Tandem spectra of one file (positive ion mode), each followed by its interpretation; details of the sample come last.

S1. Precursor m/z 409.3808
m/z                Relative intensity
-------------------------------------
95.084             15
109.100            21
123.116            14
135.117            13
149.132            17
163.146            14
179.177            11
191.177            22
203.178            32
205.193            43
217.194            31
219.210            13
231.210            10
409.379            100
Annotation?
The ion is C30H49+. RT 1189 s.
Peak assignments: m/z 109.100 C8H13+; m/z 123.116 C9H15+; m/z 135.117 C10H15+; m/z 163.146 C12H19+; m/z 203.178 C15H23+; m/z 205.193 C15H25+; m/z 217.194 C16H25+; m/z 219.210 C16H27+; m/z 231.210 C17H27+; m/z 409.379 precursor

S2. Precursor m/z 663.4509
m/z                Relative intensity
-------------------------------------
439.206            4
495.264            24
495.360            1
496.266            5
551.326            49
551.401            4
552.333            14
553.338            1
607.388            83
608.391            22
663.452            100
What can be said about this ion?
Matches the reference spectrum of Tris(2,4-di-tert-butylphenyl)phosphate. Formula C42H63O4P, ion [M+H]+, structure CC(C)(C)c1ccc(OP(=O)(Oc2ccc(C(C)(C)C)cc2C(C)(C)C)Oc2ccc(C(C)(C)C)cc2C(C)(C)C)c(C(C)(C)C)c1. Class: Organic acids and derivatives > Organic phosphoric acids and derivatives. RT 1167 s.
Peak assignments: m/z 495.264 C30H40O4P+; m/z 551.326 C34H48O4P+; m/z 552.333 C34H49O4P+•; m/z 607.388 C38H56O4P+ loss of C4H8; m/z 663.452 precursor

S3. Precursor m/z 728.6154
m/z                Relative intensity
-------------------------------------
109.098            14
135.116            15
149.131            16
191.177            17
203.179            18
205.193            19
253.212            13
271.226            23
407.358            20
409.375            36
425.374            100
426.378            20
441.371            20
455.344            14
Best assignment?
The ion is C46H82NO5+. RT 1185 s.
Peak assignments: m/z 135.116 C10H15+; m/z 205.193 C15H25+; m/z 271.226 C19H29N+•; m/z 425.374 C30H49O+; m/z 441.371 C30H49O2+

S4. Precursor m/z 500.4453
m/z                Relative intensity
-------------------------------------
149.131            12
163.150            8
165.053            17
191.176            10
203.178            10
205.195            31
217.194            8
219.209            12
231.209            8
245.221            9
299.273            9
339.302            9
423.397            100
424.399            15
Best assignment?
C33H58NO2+; most likely C33H54O2 as [M+NH4]+. No structure assigned. RT 1189 s.
Peak assignments: m/z 203.178 C15H23+; m/z 205.195 C15H25+; m/z 217.194 C16H25+; m/z 219.209 C16H27+; m/z 231.209 C17H27+; m/z 339.302 C25H39+; m/z 423.397 C31H51+ loss of C2H7NO2

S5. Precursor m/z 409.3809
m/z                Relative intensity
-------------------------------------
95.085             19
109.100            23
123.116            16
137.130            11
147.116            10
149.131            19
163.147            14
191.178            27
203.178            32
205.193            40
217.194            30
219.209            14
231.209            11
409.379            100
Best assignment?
The ion is C30H49+. RT 1188 s.
Peak assignments: m/z 95.085 C7H11+; m/z 109.100 C8H13+; m/z 123.116 C9H15+; m/z 147.116 C11H15+; m/z 163.147 C12H19+; m/z 203.178 C15H23+; m/z 205.193 C15H25+; m/z 217.194 C16H25+; m/z 219.209 C16H27+; m/z 231.209 C17H27+; m/z 409.379 precursor

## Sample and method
Organism or sample type: Euphorbia abdelkuri
Instrument: maXis
Method: LC-MS/MS reverse phase C18, ESI positive, qTOF maXis II
Setting: botanical garden greenhouse
Extract: ethyl acetate then acetonitrile
Material: whole plant, pooled specimens
Study: Metabolomic profiles of 43 Euphorbia species
MassIVE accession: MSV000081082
